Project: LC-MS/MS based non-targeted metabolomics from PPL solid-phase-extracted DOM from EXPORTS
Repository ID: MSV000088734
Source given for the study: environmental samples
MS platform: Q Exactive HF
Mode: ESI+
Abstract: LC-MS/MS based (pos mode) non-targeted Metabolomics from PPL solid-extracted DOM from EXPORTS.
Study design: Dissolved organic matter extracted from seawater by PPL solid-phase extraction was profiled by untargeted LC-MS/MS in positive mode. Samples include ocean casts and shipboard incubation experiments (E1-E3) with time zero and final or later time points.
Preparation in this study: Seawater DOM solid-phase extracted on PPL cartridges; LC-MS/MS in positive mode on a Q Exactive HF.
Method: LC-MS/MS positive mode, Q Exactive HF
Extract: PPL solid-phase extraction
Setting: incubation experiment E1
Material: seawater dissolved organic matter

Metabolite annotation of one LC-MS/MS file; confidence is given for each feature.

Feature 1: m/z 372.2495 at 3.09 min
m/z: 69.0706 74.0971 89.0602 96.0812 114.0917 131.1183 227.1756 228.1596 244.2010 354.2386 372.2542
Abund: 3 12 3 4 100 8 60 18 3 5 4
label: - [C4H12N+] - - [C6H12NO+] [C6H15N2O+] [C12H23N2O2+] [C12H22NO3+] - - [C18H34N3O5+ precursor]
Call: Likely formula C18H33N3O5 ([M+H]+, ion C18H34N3O5+). Confidence 0.85.

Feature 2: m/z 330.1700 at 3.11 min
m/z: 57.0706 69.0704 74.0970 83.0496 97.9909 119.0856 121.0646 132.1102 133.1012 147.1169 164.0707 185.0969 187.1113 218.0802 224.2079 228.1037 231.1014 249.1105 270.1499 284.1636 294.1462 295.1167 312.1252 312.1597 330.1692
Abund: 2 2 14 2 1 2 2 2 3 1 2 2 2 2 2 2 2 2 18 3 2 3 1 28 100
label: [C4H9+] [C5H9+] [C4H12N+] [C5H7O+] - [C9H11+] [C8H9O+] - [C10H13+] [C11H15+] [C9H10NO2+] [C13H13O+] - - - - [C14H15O3+ (C5H9NO lost)] - [C17H20NO2+ (C2H4O2 lost)] - - - - [C19H22NO3+ (H2O lost)] [C19H24NO4+ precursor]
Call: Ion formula C19H24NO4+; adduct and structure open. Confidence 1.00.

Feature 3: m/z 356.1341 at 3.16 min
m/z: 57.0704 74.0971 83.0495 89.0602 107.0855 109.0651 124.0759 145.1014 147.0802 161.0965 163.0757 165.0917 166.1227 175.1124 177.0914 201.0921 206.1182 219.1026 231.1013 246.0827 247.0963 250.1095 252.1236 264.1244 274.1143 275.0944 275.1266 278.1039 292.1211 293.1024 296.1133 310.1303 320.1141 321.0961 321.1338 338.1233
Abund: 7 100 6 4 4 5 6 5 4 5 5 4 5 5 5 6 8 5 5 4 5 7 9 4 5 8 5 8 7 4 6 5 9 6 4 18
label: [C4H9+] [C4H12N+] [C5H7O+] [C4H9O2+] [C8H11+] [C7H9O+] [C7H10NO+] [C11H13+] [C10H11O+] [C11H13O+] [C10H11O2+] [C10H13O2+] [C10H16NO+] [C12H15O+] [C11H13O2+] [C13H13O2+] [C12H16NO2+] [C13H15O3+] [C14H15O3+] - [C14H15O4+] - [C13H18NO4+] [C14H18NO4+ (C2H4O4 lost)] - - - [C14H16NO5+ (C2H6O3 lost)] - [C15H17O6+ (CH5NO2 lost)] [C14H18NO6+ (C2H4O2 lost)] [C15H20NO6+ (CH2O2 lost)] [C16H18NO6+ (2 H2O lost)] - - -
Call: Ion formula C16H22NO8+; adduct and structure open. Confidence 0.98.

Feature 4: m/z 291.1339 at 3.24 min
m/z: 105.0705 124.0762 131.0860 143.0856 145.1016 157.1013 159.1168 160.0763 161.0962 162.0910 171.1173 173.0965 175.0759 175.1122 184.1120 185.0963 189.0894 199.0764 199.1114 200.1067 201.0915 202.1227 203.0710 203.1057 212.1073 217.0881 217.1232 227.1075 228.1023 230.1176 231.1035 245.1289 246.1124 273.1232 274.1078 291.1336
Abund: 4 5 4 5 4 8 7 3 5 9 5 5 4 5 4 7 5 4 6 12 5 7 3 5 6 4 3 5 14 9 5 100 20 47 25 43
label: - [C7H10NO+] [C10H11+] [C11H11+] [C11H13+] [C12H13+] [C12H15+] - [C11H13O+] [C10H12NO+] [C13H15+] [C12H13O+] - [C12H15O+] - [C13H13O+] - - [C14H15O+ (CH4N2O3 lost)] [C13H14NO+ (C2H5NO3 lost)] [C13H13O2+ (C2H6N2O2 lost)] [C13H16NO+ (C2H3NO3 lost)] - - [C14H14NO+ (CH5NO3 lost)] - - - [C14H14NO2+ (CH5NO2 lost)] [C14H16NO2+ (CH3NO2 lost)] - [C14H17N2O2+ (CH2O2 lost)] [C14H16NO3+ (CH3NO lost)] [C15H17N2O3+ (H2O lost)] [C15H16NO4+ (NH3 lost)] [C15H19N2O4+ precursor]
Call: Ion formula C15H19N2O4+; adduct and structure open. Confidence 0.99.

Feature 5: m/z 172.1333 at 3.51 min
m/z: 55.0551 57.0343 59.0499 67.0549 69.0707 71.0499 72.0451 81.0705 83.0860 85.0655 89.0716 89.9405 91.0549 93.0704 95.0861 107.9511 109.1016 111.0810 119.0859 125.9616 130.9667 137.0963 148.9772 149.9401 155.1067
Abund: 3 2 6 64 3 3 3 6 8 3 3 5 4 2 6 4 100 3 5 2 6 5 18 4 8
label: - - [C3H7O+] [C5H7+] - - - [C6H9+ (C3H9NO2 lost)] [C6H11+ (C3H7NO2 lost)] - - - - - [C7H11+ (C2H7NO2 lost)] - [C8H13+ (CH5NO2 lost)] - [C9H11+ (2 H2O + NH3 lost)] - - [C9H13O+ (H2O + NH3 lost)] - - [C9H15O2+ (NH3 lost)]
Call: Likely formula C9H14O2 ([M+NH4]+, ion C9H18NO2+). Confidence 0.93.

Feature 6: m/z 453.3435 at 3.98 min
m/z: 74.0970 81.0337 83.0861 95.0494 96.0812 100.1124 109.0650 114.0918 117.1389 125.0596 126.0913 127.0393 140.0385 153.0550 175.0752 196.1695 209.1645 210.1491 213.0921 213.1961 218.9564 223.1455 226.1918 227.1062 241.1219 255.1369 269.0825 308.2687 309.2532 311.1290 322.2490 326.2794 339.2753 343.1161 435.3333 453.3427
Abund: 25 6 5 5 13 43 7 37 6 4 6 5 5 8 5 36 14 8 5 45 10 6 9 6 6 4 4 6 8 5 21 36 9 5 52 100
label: [C4H12N+] [C5H5O+] [C6H11+] [C6H7O+] [C6H10N+] [C6H14N+] [C7H9O+] [C6H12NO+] [C6H17N2+] [C7H9O2+] [C7H12NO+] [C6H7O3+] - [C8H9O3+] [C11H11O2+] [C12H22NO+] [C12H21N2O+] [C12H20NO2+] [C14H13O2+] [C12H25N2O+] - [C12H19N2O2+] [C12H24N3O+] [C13H13N3O+•] [C14H15N3O+•] - - - - - [C18H32N3O2+] - - - [C24H43N4O3+ (H2O lost)] [C24H45N4O4+ precursor]
Call: Likely formula C24H44N4O4 ([M+H]+, ion C24H45N4O4+). Likely class: Lactams. Confidence 0.95.
Chance of each structure for C24H44N4O4 [M+H]+: O=C1CCCCCNC(=O)CCCCCNC(=O)CCCCC(=O)NCCCCCCN1 (in silico): 0.09; O=C1CCCCC(=O)NCCCCCCNC(=O)CCCCC(=O)NCCCCCCN1: 0.08; O=C1CCCCCNC(=O)CCCCCNC(=O)CCCCCNC(=O)CCCCCN1: 0.06; none of these: 0.77

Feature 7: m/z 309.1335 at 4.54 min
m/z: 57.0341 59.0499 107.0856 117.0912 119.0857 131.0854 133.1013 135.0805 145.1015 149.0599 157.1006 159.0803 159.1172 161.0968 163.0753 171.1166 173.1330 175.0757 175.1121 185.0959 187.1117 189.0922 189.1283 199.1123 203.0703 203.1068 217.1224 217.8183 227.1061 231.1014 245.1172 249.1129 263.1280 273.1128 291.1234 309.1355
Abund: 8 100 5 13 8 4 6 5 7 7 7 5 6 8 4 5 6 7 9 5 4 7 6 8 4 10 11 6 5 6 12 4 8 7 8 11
label: [C3H5O+] [C3H7O+] [C8H11+] [C6H13O2+] [C9H11+] [C10H11+] [C10H13+] [C9H11O+] [C11H13+] [C9H9O2+] - [C11H11O+] [C12H15+] [C11H13O+] [C10H11O2+] [C13H15+] [C13H17+] [C11H11O2+] [C12H15O+] [C13H13O+] [C13H15O+] [C12H13O2+] [C13H17O+] [C14H15O+] [C12H11O3+] [C13H15O2+] [C14H17O2+ (C2H4O4 lost)] - - [C14H15O3+ (C2H6O3 lost)] [C15H17O3+ (CH2O2 + H2O lost)] [C14H17O4+ (C2H4O2 lost)] [C15H19O4+ (CH2O2 lost)] [C16H17O4+ (2 H2O lost)] [C16H19O5+ (H2O lost)] [C16H21O6+ precursor]
Call: Likely formula C16H20O6 ([M+H]+, ion C16H21O6+). Confidence 0.94.

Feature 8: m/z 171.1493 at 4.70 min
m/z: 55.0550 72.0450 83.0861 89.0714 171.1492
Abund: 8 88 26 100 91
label: [C4H7+] [C3H6NO+ (C6H13N lost)] [C6H11+ (C3H8N2O lost)] [C3H9N2O+ (C6H10 lost)] [C9H19N2O+ precursor]
Call: Likely formula C9H18N2O ([M+H]+, ion C9H19N2O+). Confidence 0.91.
Chance of each structure for C9H18N2O [M+H]+: 3-Cyclohexyl-1,1-dimethylurea, CN(C)C(=O)NC1CCCCC1: 0.14; none of these: 0.86

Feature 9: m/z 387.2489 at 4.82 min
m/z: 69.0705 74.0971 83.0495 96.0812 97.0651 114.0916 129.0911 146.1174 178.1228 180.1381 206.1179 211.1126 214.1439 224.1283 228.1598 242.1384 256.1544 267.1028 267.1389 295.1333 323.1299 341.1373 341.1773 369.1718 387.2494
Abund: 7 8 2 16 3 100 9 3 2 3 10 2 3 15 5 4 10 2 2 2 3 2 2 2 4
label: [C5H9+] [C4H12N+] - [C6H10N+] - [C6H12NO+] [C7H13O2+] - - - [C12H16NO2+] - - [C12H18NO3+] [C12H22NO3+] [C12H20NO4+] [C13H22NO4+] - - - - - - - [C19H35N2O6+ precursor]
Call: Likely formula C19H34N2O6 ([M+H]+, ion C19H35N2O6+). Confidence 0.97.

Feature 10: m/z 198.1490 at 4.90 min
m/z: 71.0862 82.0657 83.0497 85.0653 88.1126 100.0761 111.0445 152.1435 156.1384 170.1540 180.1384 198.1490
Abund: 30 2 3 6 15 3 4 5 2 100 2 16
label: [C5H11+] - - [C5H9O+] [C5H14N+] - - [C10H18N+ (CH2O2 lost)] - [C10H20NO+ (CO lost)] - [C11H20NO2+ precursor]
Call: Ion formula C11H20NO2+; adduct and structure open. Confidence 1.00.

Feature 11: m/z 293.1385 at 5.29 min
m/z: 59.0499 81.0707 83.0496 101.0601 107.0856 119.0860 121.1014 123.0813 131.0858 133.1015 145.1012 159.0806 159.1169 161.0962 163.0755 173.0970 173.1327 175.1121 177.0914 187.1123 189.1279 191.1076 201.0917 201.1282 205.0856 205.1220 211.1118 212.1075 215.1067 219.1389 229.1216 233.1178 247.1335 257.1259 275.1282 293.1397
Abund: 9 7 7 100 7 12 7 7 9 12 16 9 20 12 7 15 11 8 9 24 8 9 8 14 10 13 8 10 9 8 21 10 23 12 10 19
label: [C3H7O+] [C6H9+] [C5H7O+] [C5H9O2+] [C8H11+] [C9H11+] [C9H13+] [C8H11O+] [C10H11+] [C10H13+] [C11H13+] [C11H11O+] [C12H15+] [C11H13O+] [C10H11O2+] [C12H13O+] [C13H17+] [C12H15O+] [C11H13O2+] [C13H15O+] [C13H17O+] [C12H15O2+] [C13H13O2+ (C3H8O3 lost)] [C14H17O+ (C2H4O4 lost)] [C12H13O3+ (C4H8O2 lost)] [C13H17O2+ (C3H4O3 lost)] [C15H15O+ (CH6O4 lost)] - [C14H15O2+ (C2H6O3 lost)] [C14H19O2+ (C2H2O3 lost)] - [C14H17O3+ (C2H4O2 lost)] [C15H19O3+ (CH2O2 lost)] - [C16H19O4+ (H2O lost)] [C16H21O5+ precursor]
Call: Ion formula C16H21O5+; adduct and structure open. Confidence 0.99.

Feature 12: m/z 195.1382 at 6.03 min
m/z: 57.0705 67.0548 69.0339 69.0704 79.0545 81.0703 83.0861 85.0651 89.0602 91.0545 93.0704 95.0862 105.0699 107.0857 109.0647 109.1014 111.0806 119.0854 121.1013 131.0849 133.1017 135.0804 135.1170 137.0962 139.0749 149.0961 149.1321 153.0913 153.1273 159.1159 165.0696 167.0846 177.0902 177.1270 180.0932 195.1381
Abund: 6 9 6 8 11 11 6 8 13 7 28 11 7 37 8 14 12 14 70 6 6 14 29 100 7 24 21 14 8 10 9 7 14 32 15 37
label: [C4H9+] [C5H7+] [C4H5O+] [C5H9+] [C6H7+] [C6H9+] [C6H11+] [C5H9O+] - [C7H7+] [C7H9+] [C7H11+] [C8H9+ (C4H10O2 lost)] [C8H11+ (C4H8O2 lost)] [C7H9O+ (C5H10O lost)] [C8H13+ (C4H6O2 lost)] [C7H11O+ (C5H8O lost)] [C9H11+ (C3H8O2 lost)] [C9H13+ (C3H6O2 lost)] [C10H11+ (C2H8O2 lost)] [C10H13+ (C2H6O2 lost)] [C9H11O+ (C3H8O lost)] [C10H15+ (C2H4O2 lost)] [C9H13O+ (C3H6O lost)] [C8H11O2+ (C4H8 lost)] [C10H13O+ (C2H6O lost)] [C11H17+ (CH2O2 lost)] [C9H13O2+ (C3H6 lost)] [C10H17O+ (C2H2O lost)] - - - - [C12H17O+ (H2O lost)] - [C12H19O2+ precursor]
Call: Ion formula C12H19O2+; adduct and structure open. Confidence 1.00.

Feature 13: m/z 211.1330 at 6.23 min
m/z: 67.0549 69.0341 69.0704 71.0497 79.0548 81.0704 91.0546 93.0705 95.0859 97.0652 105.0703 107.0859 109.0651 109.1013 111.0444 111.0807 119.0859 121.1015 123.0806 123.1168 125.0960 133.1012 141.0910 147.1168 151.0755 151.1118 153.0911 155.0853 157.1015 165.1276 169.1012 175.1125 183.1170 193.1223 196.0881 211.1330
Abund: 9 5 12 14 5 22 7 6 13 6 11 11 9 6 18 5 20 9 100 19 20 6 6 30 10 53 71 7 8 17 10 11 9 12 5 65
label: [C5H7+] [C4H5O+] [C5H9+] [C4H7O+] [C6H7+] [C6H9+] [C7H7+] [C7H9+] [C7H11+] [C6H9O+] [C8H9+] [C8H11+] [C7H9O+] [C8H13+] [C6H7O2+] [C7H11O+] [C9H11+ (C3H8O3 lost)] [C9H13+ (C3H6O3 lost)] [C8H11O+ (C4H8O2 lost)] [C9H15+ (C3H4O3 lost)] [C8H13O+ (C4H6O2 lost)] [C10H13+ (C2H6O3 lost)] [C8H13O2+ (C4H6O lost)] [C11H15+ (CH2O2 + H2O lost)] [C9H11O2+ (C3H8O lost)] [C10H15O+ (C2H4O2 lost)] [C9H13O2+ (C3H6O lost)] - [C12H13+ (3 H2O lost)] [C11H17O+ (CH2O2 lost)] - [C12H15O+ (2 H2O lost)] - [C12H17O2+ (H2O lost)] - [C12H19O3+ precursor]
Call: Ion formula C12H19O3+; adduct and structure open. Confidence 1.00.

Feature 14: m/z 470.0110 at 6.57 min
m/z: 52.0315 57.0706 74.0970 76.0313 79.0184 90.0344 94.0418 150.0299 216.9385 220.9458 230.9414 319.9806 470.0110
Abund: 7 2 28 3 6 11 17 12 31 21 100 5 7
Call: Iodonitrotetrazolium, C19H13IN5O2, [M]+, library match (level 2). SMILES O=[N+]([O-])c1ccc(-[n+]2nc(-c3ccccc3)nn2-c2ccc(I)cc2)cc1 Stereochemistry is not determined.

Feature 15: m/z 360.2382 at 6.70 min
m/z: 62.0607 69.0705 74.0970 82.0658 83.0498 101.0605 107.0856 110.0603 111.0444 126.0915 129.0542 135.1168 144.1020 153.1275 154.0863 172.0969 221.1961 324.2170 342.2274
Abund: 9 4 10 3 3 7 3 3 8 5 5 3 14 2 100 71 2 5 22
label: [C2H8NO+] - [C4H12N+] - - [C5H9O2+] - - [C6H7O2+] [C7H12NO+] [C6H9O3+] - [C7H14NO2+] - [C8H12NO2+] [C8H14NO3+] - [C18H30NO4+ (2 H2O lost)] -
Call: Likely formula C18H33NO6 ([M+H]+, ion C18H34NO6+). Confidence 0.99.

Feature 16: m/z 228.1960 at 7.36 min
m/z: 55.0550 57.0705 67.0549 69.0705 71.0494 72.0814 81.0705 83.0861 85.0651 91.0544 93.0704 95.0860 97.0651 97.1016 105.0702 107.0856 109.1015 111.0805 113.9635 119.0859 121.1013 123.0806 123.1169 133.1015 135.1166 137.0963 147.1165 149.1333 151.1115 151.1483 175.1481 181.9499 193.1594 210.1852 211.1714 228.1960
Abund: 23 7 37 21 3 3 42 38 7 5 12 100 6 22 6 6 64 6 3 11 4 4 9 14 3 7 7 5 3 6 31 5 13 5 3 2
label: [C4H7+] [C4H9+] [C5H7+] [C5H9+] - - [C6H9+] [C6H11+] [C5H9O+] [C7H7+] [C7H9+] [C7H11+] [C6H9O+] [C7H13+] [C8H9+] [C8H11+] [C8H13+] [C7H11O+] - [C9H11+] [C9H13+] [C8H11O+] [C9H15+] [C10H13+ (C3H13NO2 lost)] - - [C11H15+ (C2H11NO2 lost)] [C11H17+ (C2H9NO2 lost)] - [C11H19+ (C2H7NO2 lost)] [C13H19+ (2 H2O + NH3 lost)] - [C13H21O+ (H2O + NH3 lost)] [C13H24NO+ (H2O lost)] - [C13H26NO2+ precursor]
Call: Ion formula C13H26NO2+; adduct and structure open. Likely class: Fatty Acyls. Confidence 1.00.

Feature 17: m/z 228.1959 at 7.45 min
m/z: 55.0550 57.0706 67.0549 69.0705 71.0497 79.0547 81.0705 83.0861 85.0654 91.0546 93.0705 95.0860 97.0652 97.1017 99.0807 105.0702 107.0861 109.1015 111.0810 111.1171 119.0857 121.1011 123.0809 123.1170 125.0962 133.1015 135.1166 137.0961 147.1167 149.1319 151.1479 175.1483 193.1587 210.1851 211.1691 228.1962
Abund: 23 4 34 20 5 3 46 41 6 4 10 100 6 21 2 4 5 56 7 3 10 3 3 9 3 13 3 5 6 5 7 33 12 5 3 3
label: [C4H7+] [C4H9+] [C5H7+] [C5H9+] [C4H7O+] - [C6H9+] [C6H11+] [C5H9O+] [C7H7+] [C7H9+] [C7H11+] [C6H9O+] [C7H13+] - [C8H9+] [C8H11+] [C8H13+] [C7H11O+] - [C9H11+] - - [C9H15+] - [C10H13+ (C3H13NO2 lost)] - - [C11H15+ (C2H11NO2 lost)] - [C11H19+ (C2H7NO2 lost)] [C13H19+ (2 H2O + NH3 lost)] [C13H21O+ (H2O + NH3 lost)] [C13H24NO+ (H2O lost)] - [C13H26NO2+ precursor]
Call: Ion formula C13H26NO2+; adduct and structure open. Likely class: Fatty Acyls. Confidence 1.00.

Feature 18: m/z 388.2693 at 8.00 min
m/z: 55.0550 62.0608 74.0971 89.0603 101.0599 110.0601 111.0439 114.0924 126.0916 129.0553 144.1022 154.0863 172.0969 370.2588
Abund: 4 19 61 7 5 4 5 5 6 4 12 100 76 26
label: [C4H7+] [C2H8NO+] [C4H12N+] [C4H9O2+] [C5H9O2+] - [C6H7O2+] [C6H12NO+] [C7H12NO+] - [C7H14NO2+] [C8H12NO2+] [C8H14NO3+] [C20H36NO5+ (H2O lost)]
Call: Best ion formula, uncertain: C20H38NO6+. Confidence 0.85.
